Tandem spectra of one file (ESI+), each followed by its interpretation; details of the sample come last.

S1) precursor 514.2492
69.034: 5 "C4H5O+"
85.028: 18 "C4H5O2+"
86.096: 19 "C5H12N+"
88.039: 7 "C3H6NO2+"
97.028: 22 "C5H5O2+"
99.044: 4
113.060: 6 "C6H9O2+"
127.039: 9 "C6H7O3+"
132.102: 19 "C6H14NO2+"
143.070: 7 "C7H11O3+"
144.102: 8 "C7H14NO2+"
210.113: 11 "C11H16NO3+"
212.128: 7 "C11H18NO3+"
230.139: 37 "C11H20NO4+"
248.149: 11 "C11H22NO5+"
258.133: 41 "C12H20NO5+"
276.144: 100 "C12H22NO6+"
277.147: 6
What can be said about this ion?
Formula only (level 4): ion C21H40NO13+; adduct uncertain. Retention time: 27 s.

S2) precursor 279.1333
70.065: 27 "C4H8N+ pyrrolinium (proline/pyrrolidine immonium)"
91.054: 4 "C7H7+ benzyl/tropylium"
114.055: 4 "C5H8NO2+ (*N1CCCC1C(=O)O)"
116.071: 100 "C5H10NO2+ (*N1CCCC1C(=O)O)"
117.074: 2
119.049: 6 "C8H7O+"
136.076: 96 "C8H10NO+ tyrosine immonium"
137.079: 3
147.044: 4 "C9H7O2+"
233.069: 3
262.107: 3 "C14H16NO4+"
279.134: 13 "precursor"
What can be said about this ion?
C14H18N2O4, seen as [M+H]+. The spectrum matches tyrosyl-proline, NC(Cc1ccc(O)cc1)C(=O)N1CCCC1C(=O)O (MSI level 2). Retention time: 35 s.

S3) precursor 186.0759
55.935: 9
84.044: 37 "C4H6NO+"
84.960: 35
86.096: 11 "C5H12N+"
98.060: 11 "C5H8NO+"
102.970: 8
114.091: 11 "C6H12NO+"
124.039: 12 "C6H6NO2+"
126.055: 100 "C6H8NO2+"
128.107: 15
131.118: 8
140.143: 11
144.066: 26 "C6H10NO3+"
145.133: 15
163.940: 10
168.065: 9 "C8H10NO3+"
168.138: 8
186.076: 11 "precursor"
Annotation?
Ion formula C8H12NO4+; adduct and structure open. Retention time: 37 s.
Structure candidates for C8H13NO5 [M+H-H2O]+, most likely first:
  CC(=O)NC1C2OCC(O2)C(O)C1O, p=17%
  none of these, p=83%

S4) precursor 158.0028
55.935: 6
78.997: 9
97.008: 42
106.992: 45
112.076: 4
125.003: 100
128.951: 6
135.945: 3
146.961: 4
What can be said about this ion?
Not annotated. Retention time: 35 s.

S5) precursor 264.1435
84.081: 16
86.096: 39 "C5H12N+"
87.031: 4
98.096: 6 "C6H12N+"
122.071: 10
131.058: 13
132.102: 7 "C6H14NO2+"
164.107: 8 "C10H14NO+"
182.117: 27 "C10H16NO2+"
200.128: 100 "C10H18NO3+"
201.132: 4
210.112: 6 "C11H16NO3+"
212.128: 8
218.139: 24 "C10H20NO4+"
228.123: 68 "C11H18NO4+"
229.155: 5
246.133: 72 "C11H20NO5+"
264.144: 4 "precursor"
Best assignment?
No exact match. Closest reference: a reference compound, CC(C)CC(NC(C=O)C(O)C(O)C(O)CO)C(=O)O ([M+H]+ 294.1547), shifted by -30.0106 (-CH2O). 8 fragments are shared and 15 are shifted. So [M+H]+ of C11H21NO6. The link is tentative. Retention time: 23 s.

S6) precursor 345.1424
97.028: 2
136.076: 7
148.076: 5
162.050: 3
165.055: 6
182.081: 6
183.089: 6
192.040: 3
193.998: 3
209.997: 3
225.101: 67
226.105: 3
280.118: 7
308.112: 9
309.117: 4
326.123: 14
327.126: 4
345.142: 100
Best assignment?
Not annotated. Retention time: 18 s.

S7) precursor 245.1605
70.065: 23 "C4H8N+"
72.081: 11 "C4H10N+"
84.081: 17
86.096: 13
100.076: 13
112.087: 8 "C5H10N3+"
113.071: 7 "C5H9N2O+"
114.091: 8
115.087: 15 "C5H11N2O+"
116.071: 20 "C5H10NO2+"
129.102: 6
158.092: 33 "C6H12N3O2+"
175.119: 25 "C6H15N4O2+"
185.128: 13 "C9H17N2O2+"
186.112: 28 "C9H16NO3+"
200.128: 11
228.135: 22
245.161: 100 "precursor"
Which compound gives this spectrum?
[M+H]+ of C10H20N4O3. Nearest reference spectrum C4:0 N-Acyl Arginine, CCCC(=O)NC(CCCN=C(N)N)C(=O)O; the fit is partial, so an isomer is as likely. Retention time: 27 s.

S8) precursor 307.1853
70.065: 25 "C4H8N+"
72.081: 2
84.081: 27 "C5H10N+"
86.096: 6 "C5H12N+"
126.091: 45 "C7H12NO+"
128.107: 23 "C7H14NO+"
145.133: 10 "C7H17N2O+"
150.091: 5 "C9H12NO+"
157.134: 2
164.107: 6 "C10H14NO+"
176.107: 3
223.144: 100 "C12H19N2O2+"
224.147: 6
235.144: 6 "C13H19N2O2+"
253.154: 15 "C13H21N2O3+"
271.165: 11 "C13H23N2O4+"
289.175: 17 "C13H25N2O5+"
307.186: 15 "precursor"
Best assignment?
C13H27N2O6+; most likely C13H26N2O6 as [M+H]+. No structure assigned. Class: Organooxygen compounds. Retention time: 21 s.
Structure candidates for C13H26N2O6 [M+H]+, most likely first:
  CC(=O)NCCCCCNCC(=O)C(O)C(O)C(O)CO (in silico), p=18%
  CC(=O)NCCCCCNCC1(O)OC(CO)C(O)C1O (in silico), p=3%
  none of these, p=79%

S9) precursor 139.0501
74.097: 6
93.045: 11 "C5H5N2+"
95.060: 18 "C5H7N2+"
97.040: 2 "C4H5N2O+"
121.040: 82 "C6H5N2O+"
122.043: 3
139.050: 100 "precursor"
Identity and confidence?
[M+H]+ of Urocanic acid (C6H6N2O2); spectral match. O=C(O)C=Cc1c[nH]cn1. Retention time: 16 s.

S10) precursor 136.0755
70.065: 7 "C4H8N+"
87.100: 4
91.054: 100 "C7H7+"
92.057: 5
94.040: 3
107.049: 2
109.065: 3
110.035: 5
118.065: 5 "C8H8N+"
119.049: 55 "C8H7O+"
120.052: 3
136.076: 59 "precursor"
Which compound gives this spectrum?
Ion formula C8H10NO+; adduct and structure open. May be an in-source fragment. Retention time: 22 s.

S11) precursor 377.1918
72.081: 13 "C4H10N+"
116.071: 39 "C5H10NO2+"
150.091: 33 "C9H12NO+"
180.102: 11 "C10H14NO2+"
194.081: 6 "C10H12NO3+"
198.112: 16 "C10H16NO3+"
199.120: 7
215.139: 23 "C10H19N2O3+"
216.123: 89 "C10H18NO4+"
242.102: 8 "C11H16NO5+"
248.081: 7
293.149: 100 "C15H21N2O4+"
294.152: 8
323.160: 8 "C16H23N2O5+"
341.171: 96 "C16H25N2O6+"
342.174: 9
359.181: 27 "C16H27N2O7+"
377.187: 11
What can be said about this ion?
C16H29N2O8+; most likely C16H28N2O8 as [M+H]+. No structure assigned. Class: Carboxylic acids and derivatives. Retention time: 27 s.
Structure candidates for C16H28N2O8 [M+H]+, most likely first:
  CC(C)C(NCC(=O)C(O)C(O)C(O)CO)C(=O)N1CCCC1C(=O)O (in silico), p=9%
  CC(C)C(NCC1(O)OC(CO)C(O)C1O)C(=O)N1CCCC1C(=O)O (in silico), p=5%
  none of these, p=86%

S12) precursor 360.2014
85.028: 2
89.060: 37 "C4H9O2+"
107.070: 4
120.081: 100
121.084: 3
131.049: 3
133.086: 20
149.060: 3
151.097: 3
166.086: 91 "C9H12NO2+"
167.090: 3
177.112: 5 "C8H17O4+"
195.123: 60 "C8H19O5+"
196.126: 2
Annotation?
Level 4: C17H30NO7+. Retention time: 29 s.

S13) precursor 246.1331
70.065: 18 "C4H8N+"
72.081: 100 "C4H10N+"
84.044: 36 "C4H6NO+"
84.081: 56 "C5H10N+"
86.096: 54 "C5H12N+"
116.071: 16 "C5H10NO2+"
118.086: 46 "C5H12NO2+"
129.102: 40
131.058: 17
158.081: 15 "C7H12NO3+"
158.093: 13
182.117: 34 "C10H16NO2+"
183.113: 42
200.128: 98 "C10H18NO3+"
228.124: 34 "C11H18NO4+"
229.118: 20
229.155: 21
246.133: 34 "precursor"
Annotation?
Ion formula C11H20NO5+; adduct and structure open. Class: Carboxylic acids and derivatives. Retention time: 24 s.

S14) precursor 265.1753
81.034: 6 "C5H5O+"
84.081: 100 "C5H10N+"
86.096: 79 "C5H12N+"
98.096: 5 "C6H12N+"
98.975: 7
103.123: 21 "C5H15N2+"
111.044: 6 "C6H7O2+"
144.981: 5
158.997: 6
164.107: 17 "C10H14NO+"
181.133: 27 "C10H17N2O+"
194.118: 7 "C11H16NO2+"
200.128: 6 "C10H18NO3+"
212.128: 49 "C11H18NO3+"
229.155: 31 "C11H21N2O3+"
230.139: 14 "C11H20NO4+"
247.165: 23 "C11H23N2O4+"
265.175: 40 "precursor"
Best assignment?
C11H25N2O5+; most likely C11H24N2O5 as [M+H]+. No structure assigned. Retention time: 20 s.
Structure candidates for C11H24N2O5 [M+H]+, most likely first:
  NCCCCCNCC(=O)C(O)C(O)C(O)CO (in silico), p=13%
  NCCCCCNC(C=O)C(O)C(O)C(O)CO (in silico), p=3%
  none of these, p=84%

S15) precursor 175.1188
60.056: 70
70.065: 100 "C4H8N+"
72.081: 24 "C4H10N+"
103.024: 15
112.076: 6
112.087: 8 "C5H10N3+"
114.055: 4
116.071: 65 "C5H10NO2+"
118.086: 9
121.035: 4
128.107: 5
129.102: 10
130.097: 25 "C5H12N3O+"
147.050: 23
157.108: 4 "C6H13N4O+"
158.093: 21 "C6H12N3O2+"
165.061: 7
175.119: 69 "precursor"
Which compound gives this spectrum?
[M+H]+ of C6H14N4O2. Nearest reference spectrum Arginine, N=C(N)NCCCC(N)C(=O)O; the fit is partial, so an isomer is as likely. Retention time: 20 s.

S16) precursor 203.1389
60.045: 18 "C2H6NO+"
70.065: 64 "C4H8N+"
84.045: 34 "C4H6NO+"
84.081: 38 "C5H10N+"
86.096: 25 "C5H12N+"
100.076: 100 "C5H10NO+"
102.091: 31 "C5H12NO+"
112.087: 15
114.055: 22 "C5H8NO2+"
116.071: 56 "C5H10NO2+"
126.091: 15 "C7H12NO+"
130.050: 53 "C5H8NO3+"
140.107: 24 "C8H14NO+"
142.050: 19
156.138: 15
158.118: 22 "C8H16NO2+"
186.076: 52
203.139: 34 "precursor"
Which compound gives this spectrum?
Ion formula C9H19N2O3+; adduct and structure open. Retention time: 22 s.

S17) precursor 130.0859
70.065: 4
72.045: 5 "C3H6NO+"
72.081: 19 "C4H10N+"
84.044: 11 "C4H6NO+"
84.081: 100 "C5H10N+"
85.084: 3
114.091: 39
130.086: 41 "precursor"
What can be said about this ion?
C6H12NO2+; most likely C6H11NO2 as [M+H]+. No structure assigned. Retention time: 16 s.
Structure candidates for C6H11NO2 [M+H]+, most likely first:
  Pipecolic acid, O=C(O)C1CCCCN1, p=8%
  2-iminohexanoic acid, CCCCC(=N)C(=O)O, p=4%
  none of these, p=88%

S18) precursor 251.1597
70.065: 11 "C4H8N+"
72.081: 100 "C4H10N+"
84.081: 10 "C5H10N+"
89.107: 6 "C4H13N2+"
114.091: 7 "C6H12NO+"
168.102: 6 "C9H14NO2+"
186.112: 16 "C9H16NO3+"
198.112: 35 "C10H16NO3+"
204.123: 5 "C9H18NO4+"
214.107: 11
215.139: 20 "C10H19N2O3+"
216.090: 4
216.123: 29 "C10H18NO4+"
232.118: 12
233.149: 13 "C10H21N2O4+"
234.098: 5
234.133: 10 "C10H20NO5+"
251.160: 33 "precursor"
Which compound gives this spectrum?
C10H23N2O5+; most likely C10H22N2O5 as [M+H]+. No structure assigned. Retention time: 21 s.
Structure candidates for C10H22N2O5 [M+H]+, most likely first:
  NCCCCNCC(=O)C(O)C(O)C(O)CO (in silico), p=5%
  NCCCCNC1C(O)OC(CO)C(O)C1O (in silico), p=4%
  NCCCCNCC1(O)OC(CO)C(O)C1O (in silico), p=4%
  NCCCCNC(C=O)C(O)C(O)C(O)CO (in silico), p=3%
  none of these, p=84%

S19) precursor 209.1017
59.050: 29 "C3H7O+"
70.065: 4
77.060: 16 "C3H9O2+"
84.081: 3
84.960: 3
87.044: 84 "C4H7O2+"
89.060: 35 "C4H9O2+"
103.039: 100 "C4H7O3+"
103.075: 17 "C5H11O2+"
107.070: 6 "C4H11O3+"
112.076: 4
133.086: 5
163.097: 29 "C7H15O4+"
174.985: 5
184.969: 15
185.969: 6
186.965: 6
203.938: 4
What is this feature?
Ion formula C8H17O6+; adduct and structure open. Retention time: 26 s.

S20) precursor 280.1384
72.081: 27 "C4H10N+"
84.081: 10 "C5H10N+"
85.028: 4 "C4H5O2+"
97.028: 7 "C5H5O2+"
102.091: 5 "C5H12NO+"
118.086: 28 "C5H12NO2+"
127.039: 9
130.086: 17 "C6H12NO2+"
143.058: 5
150.091: 4 "C9H12NO+"
161.068: 4
196.097: 6 "C10H14NO3+"
198.112: 15 "C10H16NO3+"
216.123: 62 "C10H18NO4+"
234.134: 13 "C10H20NO5+"
244.118: 53 "C11H18NO5+"
262.128: 100 "C11H20NO6+"
263.131: 7
Which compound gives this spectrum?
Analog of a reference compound (CC(C)(C)C(N)C(=O)OCC(=O)C(O)C(O)C(O)CO); mass difference -14.0157, -CH2. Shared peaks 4, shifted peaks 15. Formula C11H21NO7, [M+H]+. Suggests one CH2 fewer (demethylated form or lower homolog). The link is tentative. Retention time: 21 s.

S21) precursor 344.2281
70.065: 23
72.081: 4
86.097: 5
87.044: 4 "C4H7O2+"
89.060: 100 "C4H9O2+"
116.071: 8
133.086: 60
177.113: 13 "C8H17O4+"
204.934: 3
214.917: 3
231.098: 5
232.928: 15
238.130: 4
250.938: 8
299.078: 4
327.201: 22 "C14H31O8+"
Best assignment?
Ion formula C14H34NO8+; adduct and structure open. Class: Organooxygen compounds. Retention time: 38 s.

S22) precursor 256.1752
84.960: 2
89.060: 100 "C4H9O2+"
90.063: 3
133.086: 60
134.089: 2
151.096: 5
177.112: 9 "C8H17O4+"
195.123: 3
232.928: 4
239.149: 51
240.152: 3
250.938: 2
What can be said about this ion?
Level 3: C10H22O6 | [M+NH4]+ | pentaethylene glycol or isomer | OCCOCCOCCOCCOCCO. Retention time: 36 s.

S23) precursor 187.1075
70.065: 23 "C4H8N+"
72.081: 4
100.076: 3
116.071: 100 "C5H10NO2+"
117.074: 3
126.055: 3
142.123: 10
171.149: 2
187.107: 10 "precursor"
Annotation?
Ion formula C8H15N2O3+; adduct and structure open. May be an in-source fragment. Retention time: 21 s.

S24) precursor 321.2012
70.065: 8 "C4H8N+"
84.081: 53 "C5H10N+"
86.096: 13 "C5H12N+"
110.060: 3
140.107: 35 "C8H14NO+"
142.123: 12 "C8H16NO+"
159.149: 10 "C8H19N2O+"
164.107: 11 "C10H14NO+"
176.107: 7 "C11H14NO+"
207.054: 5
237.160: 100 "C13H21N2O2+"
238.163: 7
244.117: 3
249.159: 6 "C14H21N2O2+"
267.170: 19 "C14H23N2O3+"
285.180: 10 "C14H25N2O4+"
303.191: 16 "C14H27N2O5+"
321.202: 14 "precursor"
Which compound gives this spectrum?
C14H29N2O6+; most likely C14H28N2O6 as [M+H]+. No structure assigned. Retention time: 23 s.
Structure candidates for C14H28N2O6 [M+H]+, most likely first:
  CCC(=O)NCCCCCNCC(=O)C(O)C(O)C(O)CO (in silico), p=20%
  none of these, p=80%

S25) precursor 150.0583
56.050: 89 "C3H6N+"
61.011: 33 "C2H5S+"
68.982: 5
74.024: 5 "C2H4NO2+"
74.060: 8 "C3H8NO+"
82.014: 8
86.993: 6
87.026: 13 "C4H7S+"
100.024: 19
102.055: 29 "C4H8NO2+"
104.053: 100 "C4H10NS+"
105.003: 5
110.009: 9
118.035: 4
128.019: 37
133.032: 71 "C5H9O2S+"
146.030: 4
150.058: 10 "precursor"
What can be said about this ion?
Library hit: Methionine; C5H11NO2S; [M+H]+; CSCCC(N)C(=O)O. Regioisomers cannot be ruled out by MS2. Retention time: 20 s.

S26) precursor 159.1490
57.034: 4 "C3H5O+"
60.081: 7 "C3H10N+"
69.070: 4 "C5H9+"
70.065: 4 "C4H8N+"
72.081: 3 "C4H10N+ (*CCCCN)"
74.060: 3 "C3H8NO+"
86.060: 15 "C4H8NO+ (*CNC(=O)CC)"
86.096: 100 "C5H12N+ (*CCCCCN)"
98.060: 9
100.076: 4 "C5H10NO+ (*CCNC(=O)CC)"
101.060: 13
103.123: 5 "C5H15N2+ (*NCCCCCN)"
112.087: 3
113.964: 7
125.003: 4
142.086: 11
142.123: 46 "C8H16NO+"
159.149: 38 "precursor"
Which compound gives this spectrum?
[M+H]+ of C3:0 Cadaverine (C8H18N2O); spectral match. CCC(=O)NCCCCCN. Retention time: 23 s.

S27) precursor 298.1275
91.054: 20 "C7H7+"
120.081: 45 "C8H10N+"
130.065: 13 "C9H8N+"
131.058: 17
132.081: 20 "C9H10N+"
144.081: 12 "C10H10N+"
156.081: 15 "C11H10N+"
198.091: 19 "C13H12NO+"
216.102: 23 "C13H14NO2+"
218.070: 14
234.112: 100 "C13H16NO3+"
235.117: 12
244.096: 13 "C14H14NO3+"
252.123: 11 "C13H18NO4+"
258.064: 22
262.107: 100 "C14H16NO4+"
276.075: 70
280.117: 91 "C14H18NO5+"
What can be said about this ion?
C14H20NO6+; most likely C14H19NO6 as [M+H]+. No structure assigned. Retention time: 31 s.
Structure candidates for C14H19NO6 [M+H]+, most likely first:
  O=C(O)C(Cc1ccccc1)NCC1(O)OCC(O)C1O, p=24%
  O=C(O)C(Cc1ccccc1)NCC(=O)C(O)C(O)CO, p=19%
  none of these, p=57%

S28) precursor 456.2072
69.034: 7 "C4H5O+"
85.028: 22 "C4H5O2+"
86.096: 21 "C5H12N+"
88.039: 10 "C3H6NO2+"
97.028: 10 "C5H5O2+"
127.039: 11 "C6H7O3+"
132.102: 23 "C6H14NO2+"
144.102: 9 "C7H14NO2+"
145.050: 5 "C6H9O4+"
164.107: 4 "C10H14NO+"
210.112: 14 "C11H16NO3+"
212.128: 8 "C11H18NO3+"
230.139: 37 "C11H20NO4+"
248.149: 8 "C11H22NO5+"
258.133: 40 "C12H20NO5+"
276.144: 100 "C12H22NO6+"
277.147: 6
438.197: 17 "C18H32NO11+"
Which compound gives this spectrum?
Ion formula C18H34NO12+; adduct and structure open. Retention time: 23 s.

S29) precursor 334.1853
84.081: 7 "C5H10N+"
86.096: 25 "C5H12N+"
87.044: 7 "C4H7O2+"
88.039: 12 "C3H6NO2+"
97.028: 17 "C5H5O2+"
113.060: 25 "C6H9O2+"
132.102: 15 "C6H14NO2+"
143.058: 12
144.102: 8 "C7H14NO2+"
164.107: 10 "C10H14NO+"
187.144: 7
204.933: 10
210.113: 20
212.128: 27 "C11H18NO3+"
251.175: 11
258.133: 100 "C12H20NO5+"
288.180: 20 "C14H26NO5+"
334.186: 37 "precursor"
Identity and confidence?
Ion formula probably C15H28NO7+. Retention time: 31 s.

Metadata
Species: Homo sapiens
Mass spectrometer: Q Exactive
Study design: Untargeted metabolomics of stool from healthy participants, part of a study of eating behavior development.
Material: stool
Clinical group: healthy
Method: C18 RP-UHPLC, Q Exactive, positive mode
Extract: ethanol-water (9:1)
Data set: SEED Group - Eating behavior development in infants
